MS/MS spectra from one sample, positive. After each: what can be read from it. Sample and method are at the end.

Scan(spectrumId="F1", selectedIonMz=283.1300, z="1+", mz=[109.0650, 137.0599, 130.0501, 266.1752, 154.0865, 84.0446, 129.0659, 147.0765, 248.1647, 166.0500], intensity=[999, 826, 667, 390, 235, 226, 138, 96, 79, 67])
Likely formula C13H18N2O5 ([M+H]+, ion C13H19N2O5+). Class: Carboxylic acids and derivatives. RT 136 s.
Peak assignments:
- 84.0446 C4H6NO+
- 109.0650 C7H9O+
- 129.0659 C5H9N2O2+
- 130.0501 C5H8NO3+
- 137.0599 C8H9O2+
- 147.0765 C5H11N2O3+
- 154.0865 C8H12NO2+
- 166.0500 C8H8NO3+

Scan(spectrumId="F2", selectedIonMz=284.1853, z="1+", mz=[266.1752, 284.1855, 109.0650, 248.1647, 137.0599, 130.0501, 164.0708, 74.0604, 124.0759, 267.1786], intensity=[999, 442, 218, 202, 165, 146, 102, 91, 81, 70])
Best ion formula, uncertain: C15H26NO4+. RT 137 s.
Peak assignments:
- 74.0604 C3H8NO+
- 109.0650 C7H9O+
- 124.0759 C7H10NO+
- 130.0501 C5H8NO3+
- 137.0599 C8H9O2+
- 248.1647 C15H22NO2+ (loss of 2 H2O)
- 266.1752 C15H24NO3+ (loss of H2O)
- 284.1855 C15H26NO4+ precursor

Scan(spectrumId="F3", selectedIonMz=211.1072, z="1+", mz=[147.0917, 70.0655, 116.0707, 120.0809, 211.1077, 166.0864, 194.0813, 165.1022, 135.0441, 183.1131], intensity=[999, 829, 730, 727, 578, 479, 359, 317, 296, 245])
Likely formula C10H14N2O3 ([M+H]+, ion C10H15N2O3+). Class: Carboxylic acids and derivatives. RT 42 s.
Peak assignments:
- 70.0655 C4H8N+
- 116.0707 C5H10NO2+ (loss of C5H5NO)
- 120.0809 C8H10N+ (loss of C2H5NO3)
- 135.0441 C8H7O2+ (loss of C2H8N2O)
- 147.0917 C9H11N2+ (loss of CH2O2 + H2O)
- 165.1022 C9H13N2O+ (loss of CH2O2)
- 166.0864 C9H12NO2+ (loss of CH3NO)
- 183.1131 C9H15N2O2+ (loss of CO)
- 194.0813 C10H12NO3+ (loss of NH3)
- 211.1077 C10H15N2O3+ precursor

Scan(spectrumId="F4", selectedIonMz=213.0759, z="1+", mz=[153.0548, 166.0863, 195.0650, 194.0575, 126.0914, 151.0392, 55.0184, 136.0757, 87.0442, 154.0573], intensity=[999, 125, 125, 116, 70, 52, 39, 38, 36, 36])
Likely formula C10H12O5 ([M+H]+, ion C10H13O5+). Class: Phenylpropanoic acids. RT 109 s.
Peak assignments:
- 151.0392 C8H7O3+ (loss of C2H6O2)
- 153.0548 C8H9O3+ (loss of C2H4O2)
- 194.0575 C10H10O4+•
- 195.0650 C10H11O4+ (loss of H2O)

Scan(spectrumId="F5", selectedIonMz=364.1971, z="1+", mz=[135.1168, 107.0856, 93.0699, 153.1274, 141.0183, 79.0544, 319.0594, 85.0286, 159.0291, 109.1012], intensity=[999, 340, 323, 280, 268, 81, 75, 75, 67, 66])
Level 3: related to the [M+NH4]+ ion of 2-(hydroxymethyl)-6-[4-(hydroxymethyl)-1-propan-2-ylcyclohex-3-en-1-yl]oxyoxane-3,4,5-triol, CC(C)C1(OC2OC(CO)C(O)C(O)C2O)CC=C(CO)CC1, with +O -H2 (+13.9793 Da). So [M+NH4]+ of C16H26O8. The scaffold is a hypothesis. RT 163 s.
Peak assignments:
- 79.0544 C6H7+
- 85.0286 C4H5O2+
- 93.0699 C7H9+
- 107.0856 C8H11+
- 109.1012 C8H13+
- 135.1168 C10H15+
- 141.0183 C6H5O4+
- 153.1274 C10H17O+
- 159.0291 C6H7O5+

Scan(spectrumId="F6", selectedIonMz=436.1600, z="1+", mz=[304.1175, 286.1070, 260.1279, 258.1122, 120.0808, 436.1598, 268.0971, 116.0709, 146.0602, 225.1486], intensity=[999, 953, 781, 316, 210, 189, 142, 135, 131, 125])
Composition C21H26NO9+; not identified further. RT 123 s.
Peak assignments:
- 116.0709 C5H10NO2+
- 120.0808 C8H10N+
- 146.0602 C9H8NO+
- 225.1486 C13H21O3+
- 258.1122 C15H16NO3+
- 260.1279 C15H18NO3+
- 268.0971 C16H14NO3+
- 286.1070 C16H16NO4+
- 304.1175 C16H18NO5+
- 436.1598 C21H26NO9+ precursor

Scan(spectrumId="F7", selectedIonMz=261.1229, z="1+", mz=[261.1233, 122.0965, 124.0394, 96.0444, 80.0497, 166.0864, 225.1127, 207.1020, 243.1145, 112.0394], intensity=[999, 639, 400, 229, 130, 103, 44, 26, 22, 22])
Composition C14H17N2O3+; not identified further. RT 123 s.
Peak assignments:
- 80.0497 C5H6N+
- 96.0444 C5H6NO+
- 122.0965 C8H12N+
- 124.0394 C6H6NO2+
- 166.0864 C9H12NO2+ (loss of C5H5NO)
- 261.1233 C14H17N2O3+ precursor

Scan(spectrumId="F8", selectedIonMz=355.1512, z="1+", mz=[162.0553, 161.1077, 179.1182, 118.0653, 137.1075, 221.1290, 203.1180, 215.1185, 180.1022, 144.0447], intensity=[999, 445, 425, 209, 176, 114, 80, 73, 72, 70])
Likely formula C16H22N2O7 ([M+H]+, ion C16H23N2O7+). RT 132 s.
Peak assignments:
- 118.0653 C8H8N+
- 137.1075 C8H13N2+
- 144.0447 C9H6NO+
- 161.1077 C10H13N2+
- 162.0553 C9H8NO2+
- 179.1182 C10H15N2O+
- 180.1022 C10H14NO2+
- 203.1180 C12H15N2O+
- 215.1185 C13H15N2O+
- 221.1290 C12H17N2O2+

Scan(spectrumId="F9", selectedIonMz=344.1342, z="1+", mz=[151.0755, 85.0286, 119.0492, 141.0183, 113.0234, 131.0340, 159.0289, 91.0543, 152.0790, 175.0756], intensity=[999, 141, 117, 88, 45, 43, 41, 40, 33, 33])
Likely formula C15H18O8 ([M+NH4]+, ion C15H22NO8+). Class: Organooxygen compounds. RT 156 s.
Peak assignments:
- 85.0286 C4H5O2+
- 113.0234 C5H5O3+
- 119.0492 C8H7O+
- 131.0340 C5H7O4+
- 141.0183 C6H5O4+
- 151.0755 C9H11O2+
- 159.0289 C6H7O5+
Candidates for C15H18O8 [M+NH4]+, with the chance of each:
- 32% 4-vinylguaiacol glucuronide, C=Cc1ccc(OC2OC(C(=O)O)C(O)C(O)C2O)c(OC)c1
- 68% not listed

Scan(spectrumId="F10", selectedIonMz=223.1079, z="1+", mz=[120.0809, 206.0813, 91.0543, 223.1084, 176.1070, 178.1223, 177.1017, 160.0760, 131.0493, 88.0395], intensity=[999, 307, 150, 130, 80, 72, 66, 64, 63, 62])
Likely formula C11H14N2O3 ([M+H]+, ion C11H15N2O3+). RT 47 s.
Peak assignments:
- 88.0395 C3H6NO2+
- 91.0543 C7H7+
- 120.0809 C8H10N+
- 131.0493 C9H7O+ (loss of C2H8N2O2)
- 160.0760 C10H10NO+ (loss of CH5NO2)
- 177.1017 C10H13N2O+ (loss of CH2O2)
- 206.0813 C11H12NO3+ (loss of NH3)
- 223.1084 C11H15N2O3+ precursor

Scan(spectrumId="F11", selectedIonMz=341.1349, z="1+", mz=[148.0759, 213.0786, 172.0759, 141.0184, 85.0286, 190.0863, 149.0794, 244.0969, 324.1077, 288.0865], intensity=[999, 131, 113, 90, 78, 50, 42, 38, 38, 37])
Likely formula C15H17NO7 ([M+NH4]+, ion C15H21N2O7+). RT 148 s.
Peak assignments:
- 85.0286 C4H5O2+
- 141.0184 C6H5O4+
- 148.0759 C9H10NO+
- 172.0759 C11H10NO+
- 190.0863 C11H12NO2+
- 213.0786 C13H11NO2+•

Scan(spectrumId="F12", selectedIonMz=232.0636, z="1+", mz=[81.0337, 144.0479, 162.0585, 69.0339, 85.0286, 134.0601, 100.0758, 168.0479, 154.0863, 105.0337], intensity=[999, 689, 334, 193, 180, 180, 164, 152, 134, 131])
Likely formula C9H13NO4S ([M+H]+, ion C9H14NO4S+). RT 83 s.
Peak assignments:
- 69.0339 C4H5O+
- 81.0337 C5H5O+
- 85.0286 C4H5O2+
- 100.0758 C5H10NO+
- 105.0337 C7H5O+
- 134.0601 C8H8NO+ (loss of CH6O3S)
- 144.0479 C6H10NOS+ (loss of C3H4O3)
- 154.0863 C8H12NO2+ (loss of CH2O2S)
- 162.0585 C6H12NO2S+ (loss of C3H2O2)
- 168.0479 C8H10NOS+ (loss of CH2O2 + H2O)

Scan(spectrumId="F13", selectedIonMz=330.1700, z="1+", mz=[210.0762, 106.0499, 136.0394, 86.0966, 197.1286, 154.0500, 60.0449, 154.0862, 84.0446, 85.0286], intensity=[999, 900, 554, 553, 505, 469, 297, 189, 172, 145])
Level 4: C19H23NO4 | [M+H]+. RT 60 s.
Peak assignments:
- 60.0449 C2H6NO+
- 84.0446 C4H6NO+
- 85.0286 C4H5O2+
- 86.0966 C5H12N+
- 106.0499 C3H8NO3+
- 136.0394 C7H6NO2+
- 154.0500 C7H8NO3+
- 154.0862 C8H12NO2+
- 210.0762 C10H12NO4+

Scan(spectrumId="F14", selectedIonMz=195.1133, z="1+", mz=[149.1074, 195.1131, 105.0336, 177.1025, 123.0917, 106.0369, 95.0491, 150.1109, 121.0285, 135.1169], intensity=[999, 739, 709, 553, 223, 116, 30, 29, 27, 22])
Composition C10H15N2O2+; not identified further. RT 121 s.
Peak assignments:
- 105.0336 C7H5O+ (loss of C3H10N2O)
- 123.0917 C7H11N2+ (loss of C3H4O2)
- 149.1074 C9H13N2+ (loss of CH2O2)
- 177.1025 C10H13N2O+ (loss of H2O)
- 195.1131 C10H15N2O2+ precursor
Candidates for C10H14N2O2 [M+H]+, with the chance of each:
- 11% 3-ethyl-4-(1H-imidazol-5-ylmethyl)oxolan-2-one, CCC1C(=O)OCC1Cc1cnc[nH]1
- 7% Laccarin, CC(O)=C1C(O)=NC2C1=NCCC2C
- 4% 3-(4,5,6,7-tetrahydro-1H-benzimidazol-2-yl)propanoic acid, O=C(O)CCc1nc2c([nH]1)CCCC2
- 78% not listed

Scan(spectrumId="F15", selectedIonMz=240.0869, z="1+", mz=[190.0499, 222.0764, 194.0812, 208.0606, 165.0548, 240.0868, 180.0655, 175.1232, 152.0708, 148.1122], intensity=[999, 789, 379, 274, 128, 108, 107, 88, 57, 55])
Composition C11H14NO5+; not identified further. RT 120 s.
Peak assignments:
- 152.0708 C8H10NO2+ (loss of C3H4O3)
- 165.0548 C9H9O3+ (loss of C2H5NO2)
- 180.0655 C9H10NO3+ (loss of C2H4O2)
- 190.0499 C10H8NO3+ (loss of CH6O2)
- 194.0812 C10H12NO3+ (loss of CH2O2)
- 208.0606 C10H10NO4+ (loss of CH4O)
- 222.0764 C11H12NO4+ (loss of H2O)
- 240.0868 C11H14NO5+ precursor

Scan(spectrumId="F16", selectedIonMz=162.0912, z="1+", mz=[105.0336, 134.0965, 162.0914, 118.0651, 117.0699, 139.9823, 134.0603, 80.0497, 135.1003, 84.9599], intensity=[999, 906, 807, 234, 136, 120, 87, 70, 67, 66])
Composition C10H12NO+; not identified further. RT 152 s.
Peak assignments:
- 80.0497 C5H6N+ (loss of C5H6O)
- 105.0336 C7H5O+ (loss of C3H7N)
- 117.0699 C9H9+ (loss of CH3NO)
- 118.0651 C8H8N+ (loss of C2H4O)
- 134.0603 C8H8NO+ (loss of C2H4)
- 134.0965 C9H12N+ (loss of CO)
- 162.0914 C10H12NO+ precursor

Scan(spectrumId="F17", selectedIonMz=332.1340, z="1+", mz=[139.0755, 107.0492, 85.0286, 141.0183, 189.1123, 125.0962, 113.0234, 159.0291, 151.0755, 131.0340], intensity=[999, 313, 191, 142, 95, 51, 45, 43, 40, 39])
Likely formula C14H18O8 ([M+NH4]+, ion C14H22NO8+). Class: Organooxygen compounds. RT 141 s.
Peak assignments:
- 85.0286 C4H5O2+
- 107.0492 C7H7O+
- 113.0234 C5H5O3+
- 125.0962 C8H13O+
- 139.0755 C8H11O2+
- 141.0183 C6H5O4+
- 159.0291 C6H7O5+
- 189.1123 C9H17O4+

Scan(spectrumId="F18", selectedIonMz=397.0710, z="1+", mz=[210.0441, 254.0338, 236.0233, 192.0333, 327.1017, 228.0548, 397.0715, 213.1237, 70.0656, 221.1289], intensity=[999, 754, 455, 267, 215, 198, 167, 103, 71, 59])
Unknown. RT 88 s.

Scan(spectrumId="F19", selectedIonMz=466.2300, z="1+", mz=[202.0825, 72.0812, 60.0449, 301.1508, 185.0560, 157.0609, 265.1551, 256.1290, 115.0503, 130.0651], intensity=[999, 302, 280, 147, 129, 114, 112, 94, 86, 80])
Likely formula C21H31N5O7 ([M+H]+, ion C21H32N5O7+). Class: Polypeptides. RT 131 s.
Peak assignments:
- 60.0449 C2H6NO+
- 72.0812 C4H10N+
- 115.0503 C4H7N2O2+
- 130.0651 C9H8N+
- 157.0609 C6H9N2O3+
- 185.0560 C7H9N2O4+
- 202.0825 C7H12N3O4+
- 256.1290 C11H18N3O4+
- 265.1551 C14H21N2O3+
- 301.1508 C12H21N4O5+
Candidates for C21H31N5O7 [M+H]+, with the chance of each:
- 22% CC(C)C(NC(=O)C(CC(N)=O)NC(=O)C(N)CO)C(=O)NC(Cc1ccccc1)C(=O)O (in silico)
- 78% not listed

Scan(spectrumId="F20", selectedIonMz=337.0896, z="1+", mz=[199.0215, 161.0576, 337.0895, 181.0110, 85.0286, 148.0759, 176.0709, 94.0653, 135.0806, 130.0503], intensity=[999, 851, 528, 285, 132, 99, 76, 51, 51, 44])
Likely formula C14H18O8 ([M+Na]+, ion C14H18NaO8+). Class: Organooxygen compounds. RT 141 s.
Peak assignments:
- 85.0286 C4H5O2+
- 135.0806 C9H11O+
- 161.0576 C8H10NaO2+
- 181.0110 C6H6NaO5+
- 199.0215 C6H8NaO6+
- 337.0895 C14H18NaO8+ precursor

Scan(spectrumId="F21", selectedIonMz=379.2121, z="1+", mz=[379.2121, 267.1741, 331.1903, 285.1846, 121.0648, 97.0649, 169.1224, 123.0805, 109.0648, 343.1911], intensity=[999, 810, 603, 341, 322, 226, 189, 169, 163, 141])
Formula C21H30O6, ion [M+H]+. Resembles 18-hydroxycortisol (CC12CCC(=O)C=C1CCC1C2C(O)CC2(CO)C1CCC2(O)C(=O)CO) but not peak for peak; possibly an isomer. Belongs to Steroids and steroid derivatives. RT 165 s.
Peak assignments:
- 97.0649 C6H9O+
- 109.0648 C7H9O+
- 121.0648 C8H9O+
- 123.0805 C8H11O+
- 267.1741 C19H23O+
- 285.1846 C19H25O2+ (loss of C2H6O4)
- 343.1911 C21H27O4+ (loss of 2 H2O)
- 379.2121 C21H31O6+ precursor

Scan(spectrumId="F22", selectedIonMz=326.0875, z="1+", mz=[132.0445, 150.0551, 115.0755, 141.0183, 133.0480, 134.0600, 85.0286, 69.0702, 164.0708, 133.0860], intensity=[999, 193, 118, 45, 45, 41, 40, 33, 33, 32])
Composition C14H16NO8+; not identified further. Class: Organooxygen compounds. RT 54 s.
Peak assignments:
- 115.0755 C6H11O2+
- 132.0445 C8H6NO+
- 134.0600 C8H8NO+
- 141.0183 C6H5O4+
- 150.0551 C8H8NO2+

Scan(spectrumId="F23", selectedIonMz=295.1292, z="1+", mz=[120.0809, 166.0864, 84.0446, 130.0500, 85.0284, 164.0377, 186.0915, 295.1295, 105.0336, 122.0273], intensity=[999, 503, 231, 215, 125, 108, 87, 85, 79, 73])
[M+H]+ of C14H18N2O5. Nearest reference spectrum Glutamylphenylalanine, NC(CCC(=O)NC(Cc1ccccc1)C(=O)O)C(=O)O; the fit is partial, so an isomer is as likely. Belongs to Organic acids and derivatives / Carboxylic acids and derivatives. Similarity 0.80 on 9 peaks. RT 75 s.
Peak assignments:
- 84.0446 C4H6NO+
- 120.0809 C8H10N+
- 130.0500 C5H8NO3+
- 166.0864 C9H12NO2+
- 186.0915 C12H12NO+
- 295.1295 C14H19N2O5+ precursor

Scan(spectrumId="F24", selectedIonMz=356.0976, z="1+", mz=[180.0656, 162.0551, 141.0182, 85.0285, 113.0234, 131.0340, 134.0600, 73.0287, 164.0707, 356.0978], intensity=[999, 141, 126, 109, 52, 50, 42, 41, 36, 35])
Composition C15H18NO9+; not identified further. Class: Organooxygen compounds. RT 115 s.
Peak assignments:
- 73.0287 C3H5O2+
- 85.0285 C4H5O2+
- 113.0234 C5H5O3+
- 131.0340 C5H7O4+
- 134.0600 C8H8NO+
- 141.0182 C6H5O4+
- 162.0551 C9H8NO2+
- 180.0656 C9H10NO3+
- 356.0978 C15H18NO9+ precursor

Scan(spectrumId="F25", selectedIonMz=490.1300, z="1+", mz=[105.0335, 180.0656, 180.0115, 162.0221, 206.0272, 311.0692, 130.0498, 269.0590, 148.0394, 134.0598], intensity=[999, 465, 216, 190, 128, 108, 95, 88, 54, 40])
Unassigned. RT 82 s.

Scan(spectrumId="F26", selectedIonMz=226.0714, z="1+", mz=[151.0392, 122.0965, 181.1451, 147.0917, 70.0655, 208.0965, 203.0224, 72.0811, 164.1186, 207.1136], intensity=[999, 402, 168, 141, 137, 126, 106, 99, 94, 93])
Composition C10H12NO5+; not identified further. RT 60 s.
Peak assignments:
- 70.0655 C4H8N+
- 151.0392 C8H7O3+ (loss of C2H5NO2)

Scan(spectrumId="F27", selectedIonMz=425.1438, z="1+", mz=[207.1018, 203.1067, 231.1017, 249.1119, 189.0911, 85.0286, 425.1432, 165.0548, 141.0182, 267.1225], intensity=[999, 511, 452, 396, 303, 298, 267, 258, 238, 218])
Composition C20H25O10+; not identified further. RT 164 s.
Peak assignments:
- 85.0286 C4H5O2+
- 141.0182 C6H5O4+
- 165.0548 C9H9O3+
- 189.0911 C12H13O2+
- 203.1067 C13H15O2+
- 207.1018 C12H15O3+
- 231.1017 C14H15O3+
- 249.1119 C14H17O4+
- 267.1225 C14H19O5+
- 425.1432 C20H25O10+ precursor

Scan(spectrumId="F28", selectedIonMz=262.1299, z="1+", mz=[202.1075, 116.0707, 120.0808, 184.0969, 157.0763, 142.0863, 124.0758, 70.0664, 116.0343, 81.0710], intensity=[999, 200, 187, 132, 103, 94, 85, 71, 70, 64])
Likely formula C11H19NO6 ([M+H]+, ion C11H20NO6+). Class: Carboxylic acids and derivatives. RT 116 s.
Peak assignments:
- 116.0343 C4H6NO3+
- 116.0707 C5H10NO2+
- 120.0808 C8H10N+
- 124.0758 C7H10NO+
- 142.0863 C7H12NO2+
- 184.0969 C9H14NO3+ (loss of C2H6O3)
- 202.1075 C9H16NO4+ (loss of C2H4O2)
Candidates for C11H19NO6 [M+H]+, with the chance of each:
- 12% CC(=O)OCC(C)(C)C(O)C(=O)NCCC(=O)O (in silico)
- 5% CC(=O)OC(=O)CCNC(=O)C(O)C(C)(C)CO
- 83% not listed

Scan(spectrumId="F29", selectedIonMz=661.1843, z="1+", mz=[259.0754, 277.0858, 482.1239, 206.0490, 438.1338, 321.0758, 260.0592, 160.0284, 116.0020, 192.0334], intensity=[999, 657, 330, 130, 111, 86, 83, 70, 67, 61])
Unassigned. RT 87 s.

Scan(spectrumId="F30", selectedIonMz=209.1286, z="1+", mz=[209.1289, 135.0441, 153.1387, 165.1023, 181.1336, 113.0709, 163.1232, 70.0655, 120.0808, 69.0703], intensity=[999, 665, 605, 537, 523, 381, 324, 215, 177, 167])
Best ion formula, uncertain: C11H17N2O2+. RT 120 s.
Peak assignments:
- 69.0703 C5H9+
- 70.0655 C4H8N+
- 113.0709 C5H9N2O+ (loss of C6H8O)
- 120.0808 C8H10N+ (loss of C3H7NO2)
- 135.0441 C8H7O2+ (loss of C3H10N2)
- 153.1387 C9H17N2+ (loss of C2O2)
- 163.1232 C10H15N2+ (loss of CH2O2)
- 165.1023 C9H13N2O+ (loss of C2H4O)
- 181.1336 C10H17N2O+ (loss of CO)
- 209.1289 C11H17N2O2+ precursor

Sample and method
Organism or sample type: Homo sapiens
MS platform: Q Exactive
Preparation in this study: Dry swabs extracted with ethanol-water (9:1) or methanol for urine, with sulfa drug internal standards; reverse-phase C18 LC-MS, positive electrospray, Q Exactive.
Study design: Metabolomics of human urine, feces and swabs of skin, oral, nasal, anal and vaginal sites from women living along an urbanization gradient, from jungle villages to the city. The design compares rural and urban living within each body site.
Method: C18 positive ESI, Q Exactive
Clinical group: healthy
Extract: methanol
Material: urine
Study: Amerindians UrbanizationGradient
Tags: feces, urine, skin, urban
